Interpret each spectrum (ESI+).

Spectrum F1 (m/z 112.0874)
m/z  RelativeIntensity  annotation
40.0173  2  C2H2N+ (loss of C3H8N2)
41.0382  2  C3H5+ (loss of C2H5N3)
42.0338  100  C2H4N+ (loss of C3H6N2)
42.0690  1
54.0335  29  C3H4N+ (loss of C2H6N2)
55.0414  7
56.0486  5  C3H6N+ (loss of C2H4N2)
65.0385  3
67.0287  4  C3H3N2+ (loss of C2H7N)
68.0495  18  C4H6N+ (loss of CH4N2)
83.0591  2
95.0605  18  C5H7N2+ (loss of NH3)
Annotation: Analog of 3-methylhistamine (Cn1cncc1CCN); mass difference -14.0157, -CH2. That gives C5H9N3 ([M+H]+). Treat the relationship as a lead only. Elutes at 1819 s.

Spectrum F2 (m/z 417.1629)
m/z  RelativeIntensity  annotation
57.0325  13  C3H5O+
59.0609  23
61.0279  8  C2H5O2+
70.0656  7
73.0290  7  C3H5O2+
75.0440  26  C3H7O2+
85.0282  56  C4H5O2+
91.0385  94  C3H7O3+
93.0539  100  C3H9O3+
97.0277  19  C5H5O2+
103.0368  8
127.0384  30  C6H7O3+
130.0859  7
145.0498  66  C6H9O4+
163.0598  98  C6H11O5+
214.0881  10
399.1731  6
408.6657  12
Annotation: C15H29O13+; most likely C15H28O13 as [M+H]+. No structure assigned. Likely class: Glycerolipids. Elutes at 1096 s.

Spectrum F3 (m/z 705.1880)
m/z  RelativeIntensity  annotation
145.0492  1
201.0169  1
219.0234  1
363.0690  10  C15H16NaO9+
381.0783  14  C15H18NaO10+
525.1226  12
543.1318  58  C21H28NaO15+
544.1328  2
705.1848  100  C27H38NaO20+ precursor
Annotation: C27H38NaO20+; most likely C27H38O20 as [M+Na]+. No structure assigned. Elutes at 1168 s.

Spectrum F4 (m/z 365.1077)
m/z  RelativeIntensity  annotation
45.0337  15  C2H5O+
61.0271  18
84.0435  13
86.0618  16
101.0055  14
109.0144  19
122.0213  17
127.0361  14  C4H8NaO3+
141.0693  13  C11H9+
150.0528  19
175.0768  15
177.0773  17
185.0383  22
203.0526  93  C6H12NaO6+
275.0732  21  C9H16NaO8+ (loss of C3H6O3)
305.0804  18
347.0940  50  C12H20NaO10+ (loss of H2O)
365.1051  100  C12H22NaO11+ precursor
Annotation: The ion is C12H22NaO11+. Elutes at 1061 s.

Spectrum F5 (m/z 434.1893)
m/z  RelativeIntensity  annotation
45.0336  1
57.0334  8  C3H5O+
61.0280  7  C2H5O2+
73.0281  4  C3H5O2+
75.0437  11  C3H7O2+
85.0278  33  C4H5O2+
91.0387  48  C3H7O3+
93.0545  96  C3H9O3+
97.0278  17  C5H5O2+
99.0441  1
103.0388  6  C4H7O3+
115.0386  4
127.0387  23  C6H7O3+
145.0493  70  C6H9O4+
163.0599  100  C6H11O5+
171.0646  1
255.1077  7  C9H19O8+
434.1878  2  C15H32NO13+ precursor
Annotation: C15H32NO13+; most likely C15H28O13 as [M+NH4]+. No structure assigned. Likely class: Glycerolipids. Elutes at 1089 s.
Ranked candidates for C15H28O13 [M+NH4]+: OCC(O)COC1OC(COC2OC(CO)C(O)C(O)C2O)C(O)C(O)C1O: 0.09; OCC1OC(OCC(O)COC2OC(CO)C(O)C(O)C2O)C(O)C(O)C1O: 0.05; 2-(D-glucopyranosyloxy)-3-hydroxypropyl D-galactopyranoside, OCC(COC1OC(CO)C(O)C(O)C1O)OC1OC(CO)C(O)C(O)C1O: 0.04; not listed: 0.82

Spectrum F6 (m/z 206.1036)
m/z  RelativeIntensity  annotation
43.0184  21  C2H3O+
44.0491  52  C2H6N+
45.0327  43  C2H5O+
53.0380  10  C4H5+
56.0494  100  C3H6N+
57.0333  24  C3H5O+
58.0653  20  C3H8N+
59.0362  11
68.0490  9  C4H6N+
69.0333  16  C4H5O+
72.0444  18  C3H6NO+
73.0283  8  C3H5O2+
74.0600  39  C3H8NO+
80.0499  7  C5H6N+
81.0339  9  C5H5O+
85.0285  9  C4H5O2+
86.0591  14  C4H8NO+
112.0391  12  C5H6NO2+ (loss of C3H10O3)
Annotation: The ion is C8H16NO5+. Elutes at 973 s.
Ranked candidates for C8H17NO6 [M+H-H2O]+: O=CC(NCCO)C(O)C(O)C(O)CO (in silico): 0.09; O=C(CNCCO)C(O)C(O)C(O)CO (in silico): 0.05; not listed: 0.86

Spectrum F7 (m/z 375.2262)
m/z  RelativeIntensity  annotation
58.0649  4  C3H8N+
60.0803  2  C3H10N+
82.0652  1  C5H8N+
84.0806  1  C5H10N+
100.0755  22  C5H10NO+
110.0595  1
117.1020  10  C5H13N2O+
127.0862  3  C6H11N2O+
129.1030  1  C6H13N2O+
169.0972  12  C8H13N2O2+
187.1068  3  C8H15N2O3+
195.1128  1  C10H15N2O2+
228.1705  10  C11H22N3O2+
246.1809  3  C11H24N3O3+
257.1132  1  C11H17N2O5+
298.1355  1
316.1496  3  C13H22N3O6+ (loss of C3H9N)
375.2239  100  C16H31N4O6+ precursor
Annotation: The ion is C16H31N4O6+. Likely class: Carboxylic acids and derivatives. Elutes at 1245 s.

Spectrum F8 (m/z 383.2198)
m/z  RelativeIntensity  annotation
43.0535  3
57.0319  3
71.0484  5  C4H7O+
100.1107  3
145.0858  15  C7H13O3+
149.0209  2
165.1383  6  C10H17N2+
172.0727  2
173.0807  7  C8H13O4+
193.1335  100  C11H17N2O+
213.1020  3
239.1363  2
295.1625  4
313.1747  40  C15H25N2O5+ (loss of C4H6O)
321.1445  3
331.1387  2
342.2952  2
365.2077  9  C19H29N2O5+ (loss of H2O)
Annotation: Ion formula probably C19H31N2O6+. Elutes at 1758 s.

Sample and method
Organism or sample type: Mus musculus
Instrument: Agilent 6545 series quadrupole
Time: day 7
Material: feces
Strain: C57BL/6
Mouse group: B
Dataset: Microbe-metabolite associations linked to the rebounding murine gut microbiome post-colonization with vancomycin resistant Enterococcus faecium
